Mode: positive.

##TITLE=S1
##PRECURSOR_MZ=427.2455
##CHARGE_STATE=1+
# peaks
427.2455	100 C24H36NaO5+ precursor
409.1646	7
381.1725	11
367.2254	33 C22H32NaO3+ (C2H4O2 lost)
367.1886	5 C21H28NaO4+ (C3H8O lost)
337.2147	4 C21H30NaO2+ (C3H6O3 lost)
307.2012	19
302.0435	4
270.0545	4
197.1333	4 C15H17+
159.1173	4 C12H15+
157.1010	6 C12H13+
145.1011	4 C11H13+
143.0852	5 C11H11+
131.0858	6 C10H11+
123.1177	4 C9H15+
119.0862	6 C9H11+
107.0859	4 C8H11+
105.0703	6 C8H9+
93.0704	6 C7H9+
83.0498	8 C5H7O+
81.0704	5 C6H9+
END
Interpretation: C24H36NaO5+; most likely C24H36O5 as [M+Na]+. No structure assigned. RT = 6.5 min.
Candidates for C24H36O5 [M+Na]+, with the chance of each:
C=CC1=CCC2C(C(OC(C)=O)CC3C(C)(C)C(OC(C)=O)CCC23C)C1(C)O 9%
CC(=O)OC1CC2C3(CCC4C(C)(C)CCC(OC(C)=O)C42C)CC1(C)C1OC13 7%
not listed 84%

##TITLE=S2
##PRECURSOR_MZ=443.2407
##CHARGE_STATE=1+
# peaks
443.2405	42 C24H36NaO6+ precursor
383.2194	100 C22H32NaO4+ (C2H4O2 lost)
341.2090	9 C20H30NaO3+
323.1978	12 C20H28NaO2+
301.2163	2
175.1116	2
159.1171	3
151.1121	3
147.1168	9 C11H15+
145.1016	3
123.1171	8 C9H15+
121.1015	5 C9H13+
119.0858	5 C9H11+
109.0652	5 C7H9O+
107.0859	48 C8H11+
105.0702	6 C8H9+
95.0860	2
95.0497	2
93.0705	5 C7H9+
90.9774	3
81.0705	5 C6H9+
79.0549	3
END
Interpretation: C24H36NaO6+; most likely C24H36O6 as [M+Na]+. No structure assigned. RT = 6.5 min

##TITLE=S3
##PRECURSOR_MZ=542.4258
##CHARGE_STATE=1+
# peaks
525.4019	8 C27H57O9+ (NH3 lost)
445.3102	3
429.1052	2
371.2271	5 C16H35O9+
327.1972	2
309.3238	4
309.2853	2
287.2584	4
243.2328	6 C15H31O2+
177.1120	16 C8H17O4+
143.1044	2
133.0861	53 C6H13O3+
117.0916	7 C6H13O2+
109.9343	2
99.1174	3 C7H15+
97.1017	4 C7H13+
93.0715	2
89.0603	100 C4H9O2+
87.0448	5 C4H7O2+
85.1018	17 C6H13+
END
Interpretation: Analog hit: Polidocanol | CCCCCCCCCCCCOCCOCCOCCOCCOCCOCCOCCOCCOCCO | [M+NH4]+ | delta -58.0419 | -C3H6O. That gives C27H56O9 ([M+NH4]+). The link is tentative. RT = 6.6 min

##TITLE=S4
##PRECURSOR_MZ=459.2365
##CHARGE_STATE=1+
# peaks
404.8197	3
399.2144	100 C22H32NaO5+ (C2H4O2 lost)
391.2213	12
367.1877	7 C21H28NaO4+ (C3H8O3 lost)
353.1949	3
339.1930	52 C20H28NaO3+
321.1832	8 C20H26NaO2+
311.1982	36 C19H28NaO2+
162.1066	3
END
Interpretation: C24H36NaO7+; most likely C24H36O7 as [M+Na]+. No structure assigned. RT = 6.6 min

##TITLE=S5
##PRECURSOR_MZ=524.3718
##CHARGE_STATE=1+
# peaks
524.3723	22 C26H55NO7P+ precursor
506.3623	8 C26H53NO6P+ (H2O lost)
402.4436	1
341.3061	3
320.8642	1
306.7489	1
252.8763	3
184.8896	2
184.0735	100 C5H15NO4P+
125.0003	8 C2H6O4P+
104.1075	85 C5H14NO+
86.0970	18 C5H12N+
85.0602	1
END
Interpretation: Level 3: LPC 18:0 | C26H54NO7P | [M+H]+. RT = 6.7 min

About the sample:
Sample origin: Stachytarpheta cayennensis
Acquired on: Q Exactive
Extract: methanol-water (4:1)
Material: plant
Method: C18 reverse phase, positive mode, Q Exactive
Latitude and longitude as deposited: 21.64 N, 158.07 W
Dataset: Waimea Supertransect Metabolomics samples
